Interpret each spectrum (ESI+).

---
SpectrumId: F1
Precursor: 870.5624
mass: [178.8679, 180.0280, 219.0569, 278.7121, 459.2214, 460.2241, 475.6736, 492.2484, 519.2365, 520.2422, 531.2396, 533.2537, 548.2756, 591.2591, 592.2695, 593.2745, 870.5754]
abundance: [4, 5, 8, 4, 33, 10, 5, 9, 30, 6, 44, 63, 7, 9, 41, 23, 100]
Unassigned. tR 7.3 min. CE 30.

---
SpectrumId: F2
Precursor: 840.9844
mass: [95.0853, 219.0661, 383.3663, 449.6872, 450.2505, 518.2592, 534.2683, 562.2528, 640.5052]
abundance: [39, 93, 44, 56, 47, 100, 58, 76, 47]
Not annotated. tR 7.3 min. CE 30.

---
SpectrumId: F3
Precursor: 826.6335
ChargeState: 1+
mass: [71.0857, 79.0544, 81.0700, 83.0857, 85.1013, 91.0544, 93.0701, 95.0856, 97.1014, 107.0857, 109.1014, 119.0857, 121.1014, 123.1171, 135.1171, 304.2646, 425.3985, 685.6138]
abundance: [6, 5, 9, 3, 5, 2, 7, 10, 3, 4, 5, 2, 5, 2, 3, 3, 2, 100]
Fragments are those of a phosphatidylethanolamine. Mass fits PE 42:3, C47H88NO8P, as [M+H]+. tR 7.3 min. CE 30.
Peaks: 71.0857 C5H11+; 79.0544 C6H7+; 81.0700 C6H9+; 85.1013 C6H13+; 93.0701 C7H9+; 95.0856 C7H11+; 109.1014 C8H13+; 685.6138 C45H81O4+

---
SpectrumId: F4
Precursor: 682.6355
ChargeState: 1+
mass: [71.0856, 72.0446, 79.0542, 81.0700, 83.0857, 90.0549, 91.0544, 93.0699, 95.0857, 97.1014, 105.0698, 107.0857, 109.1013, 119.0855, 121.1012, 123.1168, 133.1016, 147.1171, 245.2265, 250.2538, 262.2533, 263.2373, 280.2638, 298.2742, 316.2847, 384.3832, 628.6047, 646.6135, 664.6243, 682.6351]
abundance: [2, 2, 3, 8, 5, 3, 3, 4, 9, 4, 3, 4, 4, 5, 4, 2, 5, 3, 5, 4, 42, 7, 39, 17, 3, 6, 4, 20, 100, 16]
C42H84NO5+; most likely C42H83NO5 as [M+H]+. No structure assigned. Likely class: Sphingolipids. Estimated probability 0.99. tR 7.3 min. CE 30.
Peaks: 81.0700 C6H9+; 83.0857 C6H11+; 95.0857 C7H11+; 97.1014 C7H13+; 109.1013 C8H13+; 119.0855 C9H11+; 133.1016 C10H13+; 245.2265 C18H29+; 262.2533 C18H32N+; 263.2373 C18H31O+; 280.2638 C18H34NO+; 298.2742 C18H36NO2+; 384.3832 C24H50NO2+; 628.6047 C42H78NO2+ (3 H2O lost); 646.6135 C42H80NO3+ (2 H2O lost); 664.6243 C42H82NO4+ (H2O lost); 682.6351 C42H84NO5+ (precursor)

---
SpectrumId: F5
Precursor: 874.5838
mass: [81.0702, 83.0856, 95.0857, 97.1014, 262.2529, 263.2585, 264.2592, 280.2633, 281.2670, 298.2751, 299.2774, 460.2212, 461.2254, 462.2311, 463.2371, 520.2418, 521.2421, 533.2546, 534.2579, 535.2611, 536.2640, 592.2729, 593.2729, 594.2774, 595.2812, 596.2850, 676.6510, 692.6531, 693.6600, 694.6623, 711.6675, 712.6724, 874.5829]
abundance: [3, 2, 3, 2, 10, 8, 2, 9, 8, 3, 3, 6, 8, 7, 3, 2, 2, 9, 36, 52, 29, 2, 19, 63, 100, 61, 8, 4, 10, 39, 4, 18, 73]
Unknown. tR 7.4 min. CE 30.

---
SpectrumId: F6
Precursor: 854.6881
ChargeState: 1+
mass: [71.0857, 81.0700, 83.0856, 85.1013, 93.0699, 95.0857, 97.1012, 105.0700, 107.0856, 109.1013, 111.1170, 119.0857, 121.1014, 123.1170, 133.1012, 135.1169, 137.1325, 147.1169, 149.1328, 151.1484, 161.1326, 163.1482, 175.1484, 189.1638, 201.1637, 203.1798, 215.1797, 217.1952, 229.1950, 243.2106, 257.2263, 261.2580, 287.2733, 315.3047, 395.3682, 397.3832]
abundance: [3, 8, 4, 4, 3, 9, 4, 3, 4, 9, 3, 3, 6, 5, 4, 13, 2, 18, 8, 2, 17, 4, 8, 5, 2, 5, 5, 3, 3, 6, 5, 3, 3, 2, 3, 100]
Tentative: *OCC1OC(OC2CCC3(C)C(=CCC4C3CCC3(C)C(C(C)CCC(CC)C(C)C)CCC43)C2)C(O)C(O)C1O with * = one 18:3 acyl chain (C53H88O7, [M+NH4]+). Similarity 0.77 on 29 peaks. tR 7.4 min. CE 30.
Peaks: 107.0856 C8H11+; 109.1013 C8H13+; 111.1170 C8H15+; 135.1169 C10H15+; 137.1325 C10H17+; 147.1169 C11H15+; 149.1328 C11H17+; 151.1484 C11H19+; 161.1326 C12H17+; 163.1482 C12H19+; 175.1484 C13H19+; 189.1638 C14H21+; 201.1637 C15H21+; 203.1798 C15H23+; 215.1797 C16H23+; 217.1952 C16H25+; 229.1950 C17H25+; 243.2106 C18H27+; 257.2263 C19H29+; 261.2580 C19H33+; 287.2733 C21H35+; 315.3047 C23H39+; 395.3682 C29H47+; 397.3832 C29H49+

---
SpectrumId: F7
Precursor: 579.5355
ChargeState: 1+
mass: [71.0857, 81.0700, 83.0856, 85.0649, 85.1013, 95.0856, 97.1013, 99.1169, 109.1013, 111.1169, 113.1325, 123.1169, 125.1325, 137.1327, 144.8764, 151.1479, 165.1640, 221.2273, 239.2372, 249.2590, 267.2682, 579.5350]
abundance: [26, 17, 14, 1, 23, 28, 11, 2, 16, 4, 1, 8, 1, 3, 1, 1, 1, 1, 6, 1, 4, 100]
Composition C37H71O4+; not identified further. Estimated probability 1.00. tR 7.4 min. CE 30.
Peaks: 71.0857 C5H11+; 81.0700 C6H9+; 83.0856 C6H11+; 85.1013 C6H13+; 95.0856 C7H11+; 97.1013 C7H13+; 99.1169 C7H15+; 109.1013 C8H13+; 111.1169 C8H15+; 123.1169 C9H15+; 125.1325 C9H17+; 137.1327 C10H17+; 151.1479 C11H19+; 239.2372 C16H31O+; 267.2682 C18H35O+; 579.5350 C37H71O4+ (precursor)

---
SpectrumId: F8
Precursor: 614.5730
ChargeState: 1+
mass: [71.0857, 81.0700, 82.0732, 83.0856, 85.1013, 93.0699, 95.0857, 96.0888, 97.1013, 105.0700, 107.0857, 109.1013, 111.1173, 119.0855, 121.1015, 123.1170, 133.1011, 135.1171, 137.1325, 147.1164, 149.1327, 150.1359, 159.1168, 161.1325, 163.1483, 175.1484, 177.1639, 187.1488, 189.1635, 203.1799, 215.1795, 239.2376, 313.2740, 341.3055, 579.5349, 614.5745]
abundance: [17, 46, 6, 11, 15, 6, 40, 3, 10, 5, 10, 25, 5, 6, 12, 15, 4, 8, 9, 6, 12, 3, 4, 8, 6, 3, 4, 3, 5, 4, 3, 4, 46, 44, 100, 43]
diacylglycerol; DG 16:0_18:0; C37H72O5; [M+NH4]+. The spectrum gives chain length, not branching or attachment site. tR 7.5 min. CE 30.
Peaks: 71.0857 C5H11+; 81.0700 C6H9+; 83.0856 C6H11+; 85.1013 C6H13+; 93.0699 C7H9+; 95.0857 C7H11+; 97.1013 C7H13+; 105.0700 C8H9+; 107.0857 C8H11+; 109.1013 C8H13+; 111.1173 C8H15+; 119.0855 C9H11+; 123.1170 C9H15+; 133.1011 C10H13+; 135.1171 C10H15+; 137.1325 C10H17+; 147.1164 C11H15+; 149.1327 C11H17+; 159.1168 C12H15+; 161.1325 C12H17+; 163.1483 C12H19+; 189.1635 C14H21+; 239.2376 C16H31O+; 313.2740 C19H37O3+; 341.3055 C21H41O3+; 579.5349 C37H71O4+ (H2O + NH3 lost); 614.5745 C37H76NO5+ (precursor)

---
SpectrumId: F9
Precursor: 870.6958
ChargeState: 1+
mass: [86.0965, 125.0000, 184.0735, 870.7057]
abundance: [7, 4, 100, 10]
C50H97NO8P+; most likely C50H96NO8P as [M+H]+. No structure assigned. Estimated probability 0.98. tR 7.5 min. CE 30.
Peaks: 86.0965 C5H12N+; 125.0000 C2H6O4P+; 184.0735 C5H15NO4P+; 870.7057 C50H97NO8P+ (precursor)

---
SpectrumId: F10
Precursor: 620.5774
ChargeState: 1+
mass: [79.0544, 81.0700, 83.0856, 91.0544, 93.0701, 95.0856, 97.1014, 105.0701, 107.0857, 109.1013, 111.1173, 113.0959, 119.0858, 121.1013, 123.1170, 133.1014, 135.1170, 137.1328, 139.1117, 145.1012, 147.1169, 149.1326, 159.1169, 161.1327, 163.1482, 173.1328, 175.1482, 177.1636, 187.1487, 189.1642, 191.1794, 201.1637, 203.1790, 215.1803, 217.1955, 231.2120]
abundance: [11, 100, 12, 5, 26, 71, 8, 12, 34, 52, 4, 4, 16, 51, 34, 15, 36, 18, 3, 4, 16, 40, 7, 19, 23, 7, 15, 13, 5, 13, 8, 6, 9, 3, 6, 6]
Tentative composition C43H74NO+. Estimated probability 0.76. tR 7.5 min. CE 30.
Peaks: 79.0544 C6H7+; 81.0700 C6H9+; 83.0856 C6H11+; 91.0544 C7H7+; 93.0701 C7H9+; 95.0856 C7H11+; 97.1014 C7H13+; 105.0701 C8H9+; 107.0857 C8H11+; 109.1013 C8H13+; 111.1173 C8H15+; 113.0959 C7H13O+; 119.0858 C9H11+; 123.1170 C9H15+; 133.1014 C10H13+; 135.1170 C10H15+; 137.1328 C10H17+; 145.1012 C11H13+; 147.1169 C11H15+; 149.1326 C11H17+; 159.1169 C12H15+; 161.1327 C12H17+; 163.1482 C12H19+; 173.1328 C13H17+; 175.1482 C13H19+; 177.1636 C13H21+; 187.1487 C14H19+; 189.1642 C14H21+; 191.1794 C14H23+; 201.1637 C15H21+; 203.1790 C15H23+; 217.1955 C16H25+; 231.2120 C17H27+

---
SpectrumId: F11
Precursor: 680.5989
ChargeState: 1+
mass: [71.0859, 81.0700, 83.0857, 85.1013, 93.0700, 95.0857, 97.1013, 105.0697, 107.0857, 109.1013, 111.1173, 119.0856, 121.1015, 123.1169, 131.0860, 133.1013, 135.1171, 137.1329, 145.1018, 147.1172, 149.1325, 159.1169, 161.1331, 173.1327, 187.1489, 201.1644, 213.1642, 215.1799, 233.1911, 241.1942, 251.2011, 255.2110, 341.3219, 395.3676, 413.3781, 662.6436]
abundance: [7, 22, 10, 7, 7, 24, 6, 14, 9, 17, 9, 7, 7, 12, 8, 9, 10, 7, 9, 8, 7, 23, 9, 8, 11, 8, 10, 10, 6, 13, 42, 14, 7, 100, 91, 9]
Tentative composition C45H78NO3+. Estimated probability 0.59. tR 7.6 min. CE 30.
Peaks: 71.0859 C5H11+; 81.0700 C6H9+; 83.0857 C6H11+; 85.1013 C6H13+; 93.0700 C7H9+; 95.0857 C7H11+; 97.1013 C7H13+; 105.0697 C8H9+; 107.0857 C8H11+; 109.1013 C8H13+; 111.1173 C8H15+; 119.0856 C9H11+; 123.1169 C9H15+; 131.0860 C10H11+; 133.1013 C10H13+; 135.1171 C10H15+; 137.1329 C10H17+; 145.1018 C11H13+; 147.1172 C11H15+; 149.1325 C11H17+; 159.1169 C12H15+; 161.1331 C12H17+; 173.1327 C13H17+; 187.1489 C14H19+; 201.1644 C15H21+; 213.1642 C16H21+; 215.1799 C16H23+; 233.1911 C16H25O+; 251.2011 C16H27O2+; 255.2110 C19H27+; 395.3676 C29H47+; 413.3781 C29H49O+

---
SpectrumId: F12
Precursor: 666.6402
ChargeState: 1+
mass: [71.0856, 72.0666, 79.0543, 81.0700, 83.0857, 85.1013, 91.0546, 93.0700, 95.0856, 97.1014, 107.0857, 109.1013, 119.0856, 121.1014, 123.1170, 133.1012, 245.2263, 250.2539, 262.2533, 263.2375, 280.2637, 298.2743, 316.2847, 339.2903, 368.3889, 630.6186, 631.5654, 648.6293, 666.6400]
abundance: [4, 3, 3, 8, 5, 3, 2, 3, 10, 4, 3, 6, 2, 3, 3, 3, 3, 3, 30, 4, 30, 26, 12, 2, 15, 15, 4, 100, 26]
Composition C42H84NO4+; not identified further. Estimated probability 1.00. tR 7.6 min. CE 30.
Peaks: 71.0856 C5H11+; 81.0700 C6H9+; 83.0857 C6H11+; 95.0856 C7H11+; 97.1014 C7H13+; 109.1013 C8H13+; 262.2533 C18H32N+; 280.2637 C18H34NO+; 298.2743 C18H36NO2+; 316.2847 C18H38NO3+; 368.3889 C24H50NO+; 630.6186 C42H80NO2+ (2 H2O lost); 648.6293 C42H82NO3+ (H2O lost); 666.6400 C42H84NO4+ (precursor)

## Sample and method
Species: Arabidopsis thaliana
Mass spectrometer: Thermo Q Exactive HF hybrid Orbitrap
Material: plant tissue
Method: lipidomics, CSH C18, positive mode
Title: Arabidopsis Nit1 knockout metabolomics
